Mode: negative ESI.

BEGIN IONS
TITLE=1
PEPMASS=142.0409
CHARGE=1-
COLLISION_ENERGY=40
50.0028 46 C3N-
64.0061 52
64.0186 128 C4H2N-
65.0140 265 C3HN2-
66.0091 44
74.0028 40
88.0061 83
88.0187 38
89.0142 370
90.0094 999 C4N3-
91.0297 54
102.0097 168
114.0099 918
115.0134 182
115.0300 872
116.0256 279
140.0249 40
142.0407 520 C8H4N3- (precursor)
END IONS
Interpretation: Ion formula C8H4N3-; adduct and structure open. RT = 17.1 min

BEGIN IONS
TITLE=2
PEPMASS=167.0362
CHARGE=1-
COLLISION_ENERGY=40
64.0060 26
65.0139 132
88.0061 20
89.0141 327
90.0093 189 C4N3-
113.0150 102
114.0099 160
115.0302 51
115.9442 22
116.0254 77
122.9653 26
139.0311 90
140.0256 999
141.0205 105
165.0206 42
167.0360 531 C9H3N4- (precursor)
END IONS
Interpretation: Ion formula C9H3N4-; adduct and structure open. RT = 17.1 min

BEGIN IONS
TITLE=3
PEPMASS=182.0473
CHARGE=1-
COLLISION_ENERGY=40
65.0139 558 C3HN2-
66.0092 129
89.0143 505
90.0096 555 C4N3-
101.0147 172
102.0099 131
114.0100 147
115.0308 272
116.0255 284
128.0256 194
130.0407 209
140.0254 295
142.0407 181
154.0288 204
154.0416 271
155.0247 122
155.0366 827
182.0475 999 C9H4N5- (precursor)
END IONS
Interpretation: Likely formula C9H5N5 ([M-H]-, ion C9H4N5-). RT = 17.1 min

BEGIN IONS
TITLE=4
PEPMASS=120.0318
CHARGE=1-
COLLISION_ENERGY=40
65.0140 438 C3HN2-
65.9980 320
66.0089 224
77.0141 466
92.0252 185
93.0091 163
93.0206 674
113.8619 98
116.0384 97
120.0314 999 C4H2N5- (precursor)
END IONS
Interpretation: Likely formula C4H3N5 ([M-H]-, ion C4H2N5-). RT = 17.2 min

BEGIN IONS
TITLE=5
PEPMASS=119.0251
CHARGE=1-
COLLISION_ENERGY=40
50.0029 353 C3N-
64.0061 52
64.0189 253 C4H2N-
65.0139 788 C3HN2-
65.9978 616 C3NO-
66.0092 104
67.0296 76
68.0137 78
77.0140 492 C4HN2-
90.0094 165
91.0299 999 C5H3N2-
92.0139 566
92.0252 487
92.0330 85
93.0094 65 C4HN2O-
104.0250 68
119.0253 713 C6H3N2O- (precursor)
END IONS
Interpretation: Ion formula C6H3N2O-; adduct and structure open. RT = 17.1 min

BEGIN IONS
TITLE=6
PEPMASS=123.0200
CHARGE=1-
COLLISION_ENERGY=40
53.9146 47
64.0060 54
65.0138 506 C3HN2-
65.9980 238 C3NO-
66.0091 249
66.0124 49
68.9977 813 C3HO2-
79.0295 999 C4H3N2-
82.0171 315 C3H2N2O-•
95.0251 400 C4H3N2O-
96.0330 105
99.9253 62
104.9343 51
108.0209 58
109.0041 682 C4HN2O2-
123.0202 801 C5H3N2O2- (precursor)
END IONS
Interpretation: Ion formula C5H3N2O2-; adduct and structure open. RT = 17.1 min

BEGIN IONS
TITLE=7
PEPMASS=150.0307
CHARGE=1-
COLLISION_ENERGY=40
59.9437 193
62.9112 189
65.9979 999 C3NO-
66.0096 224
93.9740 207
109.9341 303
END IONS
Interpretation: Ion formula C6H4N3O2-; adduct and structure open. RT = 17.1 min

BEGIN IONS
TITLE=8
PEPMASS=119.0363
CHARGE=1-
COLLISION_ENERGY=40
50.0029 274 C3N-
64.0063 45
64.0189 165 C4H2N-
65.0138 999 C3HN2-
65.9979 560
66.0091 170
67.0297 91
68.0135 47
77.0140 715 C4HN2-
79.0301 52 C4H3N2-
90.0095 89 C4N3-
91.0300 844
92.0140 453
92.0252 589 C4H2N3-
92.0331 79
93.0091 102
104.0255 99
119.0362 268 C5H3N4- (precursor)
END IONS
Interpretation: Likely formula C5H4N4 ([M-H]-, ion C5H3N4-). RT = 17.1 min

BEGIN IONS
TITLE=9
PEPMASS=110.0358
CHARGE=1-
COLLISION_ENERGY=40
58.0291 189
65.0139 426 C3HN2-
66.0091 485
67.0296 153 C3H3N2-
68.0135 999 C3H2NO-
68.9974 75
69.0090 238 C2HN2O-
78.0220 228
82.0294 76
83.0247 231 C3H3N2O-
92.0250 171 C4H2N3-
99.9258 78
110.0360 527 C4H4N3O- (precursor)
END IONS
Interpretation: Likely formula C4H5N3O ([M-H]-, ion C4H4N3O-). RT = 17.1 min

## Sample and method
Source: Canis lupus familiaris
MS platform: Thermo Q Exactive Orbitrap
Preparation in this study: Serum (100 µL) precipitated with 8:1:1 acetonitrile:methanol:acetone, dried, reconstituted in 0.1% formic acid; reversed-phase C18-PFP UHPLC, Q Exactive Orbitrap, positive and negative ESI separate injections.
Material: serum
Sample: chromatography: Reversed phase; ACE Excel 2 C18-PFP (100 x 2.1mm, 2um)
Data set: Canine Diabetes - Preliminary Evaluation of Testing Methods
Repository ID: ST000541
